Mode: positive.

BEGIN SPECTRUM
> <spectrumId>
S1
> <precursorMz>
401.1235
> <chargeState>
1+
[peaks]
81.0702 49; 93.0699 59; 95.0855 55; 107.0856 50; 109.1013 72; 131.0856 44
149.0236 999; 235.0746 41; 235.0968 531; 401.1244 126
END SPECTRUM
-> Ion formula probably C21H21O8+. Confidence 0.78. It comes off at 5.2 min.
Assigned peaks: 401.1244 = C21H21O8+ (precursor); 235.0968 = C13H15O4+; 149.0236 = C8H5O3+; 131.0856 = C10H11+; 109.1013 = C8H13+; 107.0856 = C8H11+; 95.0855 = C7H11+; 93.0699 = C7H9+; 81.0702 = C6H9+

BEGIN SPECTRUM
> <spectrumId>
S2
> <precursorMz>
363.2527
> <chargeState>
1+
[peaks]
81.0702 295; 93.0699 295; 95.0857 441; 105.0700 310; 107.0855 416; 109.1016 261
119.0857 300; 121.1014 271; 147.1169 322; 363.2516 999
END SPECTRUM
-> Level 3: related to the [M+H]+ ion of 6-Oxocativic acid, CC1=CC(=O)C2C(C)(C)CCCC2(C)C1CCC(C)CC(=O)O, with +C2H2O (+42.0106 Da). Formula C22H34O4, [M+H]+. The link is tentative. It comes off at 5.9 min.
Assigned peaks: 363.2516 = C22H35O4+ (precursor); 147.1169 = C11H15+; 119.0857 = C9H11+; 109.1016 = C8H13+; 107.0855 = C8H11+; 105.0700 = C8H9+; 95.0857 = C7H11+; 93.0699 = C7H9+; 81.0702 = C6H9+

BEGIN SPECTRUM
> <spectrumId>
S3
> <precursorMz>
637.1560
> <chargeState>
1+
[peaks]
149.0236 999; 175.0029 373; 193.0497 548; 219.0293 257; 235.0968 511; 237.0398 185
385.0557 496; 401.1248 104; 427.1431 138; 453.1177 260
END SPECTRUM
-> Ion formula probably C32H29O14+. Confidence 0.82. It comes off at 5.1 min.
Assigned peaks: 453.1177 = C24H21O9+; 401.1248 = C21H21O8+; 385.0557 = C19H13O9+; 237.0398 = C11H9O6+; 235.0968 = C13H15O4+; 219.0293 = C11H7O5+; 193.0497 = C10H9O4+; 149.0236 = C8H5O3+

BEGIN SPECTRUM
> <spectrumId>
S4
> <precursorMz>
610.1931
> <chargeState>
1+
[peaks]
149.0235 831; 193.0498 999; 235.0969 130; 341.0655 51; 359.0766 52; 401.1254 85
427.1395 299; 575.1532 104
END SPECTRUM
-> C31H32NO12+; most likely C31H28O12 as [M+NH4]+. No structure assigned. Class: Carboxylic acids and derivatives. Confidence 0.94. It comes off at 5.6 min.
Assigned peaks: 575.1532 = C31H27O11+; 427.1395 = C23H23O8+; 359.0766 = C18H15O8+; 341.0655 = C18H13O7+; 235.0969 = C13H15O4+; 193.0498 = C10H9O4+; 149.0235 = C8H5O3+

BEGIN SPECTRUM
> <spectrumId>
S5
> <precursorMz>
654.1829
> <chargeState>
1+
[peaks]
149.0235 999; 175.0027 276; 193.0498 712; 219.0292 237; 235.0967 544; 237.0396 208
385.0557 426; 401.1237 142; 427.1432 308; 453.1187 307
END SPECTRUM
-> The ion is C32H32NO14+. Confidence 0.95. It comes off at 5.0 min.
Assigned peaks: 453.1187 = C24H21O9+; 427.1432 = C26H21NO5+•; 401.1237 = C21H21O8+; 385.0557 = C19H13O9+; 237.0396 = C11H9O6+; 235.0967 = C13H15O4+; 219.0292 = C11H7O5+; 193.0498 = C10H9O4+; 149.0235 = C8H5O3+

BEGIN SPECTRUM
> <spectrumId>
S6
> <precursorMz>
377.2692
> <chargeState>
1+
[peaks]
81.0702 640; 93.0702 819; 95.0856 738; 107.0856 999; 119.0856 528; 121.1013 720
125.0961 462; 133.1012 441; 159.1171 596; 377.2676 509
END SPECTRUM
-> Level 3: related to the [M+H-2H2O]+ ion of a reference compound, CC1CCC2(CO)C(C(=O)O)=CCCC2C1(C)CCC(CO)CCO, with +C3H6O (+58.0419 Da). Ion formula C23H37O4+. Treat the relationship as a lead only. It comes off at 5.3 min.
Assigned peaks: 377.2676 = C23H37O4+ (precursor); 159.1171 = C12H15+; 133.1012 = C10H13+; 125.0961 = C8H13O+; 119.0856 = C9H11+; 107.0856 = C8H11+; 95.0856 = C7H11+; 93.0702 = C7H9+; 81.0702 = C6H9+

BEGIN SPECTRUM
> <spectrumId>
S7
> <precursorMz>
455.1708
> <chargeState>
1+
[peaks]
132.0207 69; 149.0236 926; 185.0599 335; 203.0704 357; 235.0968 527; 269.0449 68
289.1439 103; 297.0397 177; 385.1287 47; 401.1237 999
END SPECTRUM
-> C25H27O8+; most likely C25H26O8 as [M+H]+. No structure assigned. Confidence 0.78. It comes off at 5.2 min.
Assigned peaks: 401.1237 = C21H21O8+; 385.1287 = C21H21O7+; 297.0397 = C16H9O6+; 289.1439 = C17H21O4+; 269.0449 = C15H9O5+; 235.0968 = C13H15O4+; 203.0704 = C12H11O3+; 185.0599 = C12H9O2+; 149.0236 = C8H5O3+
Ranked candidates for C25H26O8 [M+H]+: O=C1OCCCCCOC(=O)c2ccc(cc2)C(=O)OCCCCOC(=O)c2ccc1cc2 (in silico) 0.16; none of these 0.84

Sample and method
Organism listed for the study: Homo sapiens
Mass spectrometer: Q Exactive
Study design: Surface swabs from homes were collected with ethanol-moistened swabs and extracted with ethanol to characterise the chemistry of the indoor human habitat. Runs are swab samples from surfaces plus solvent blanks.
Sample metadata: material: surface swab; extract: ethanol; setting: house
Project: Homechem LCMS data
Keywords: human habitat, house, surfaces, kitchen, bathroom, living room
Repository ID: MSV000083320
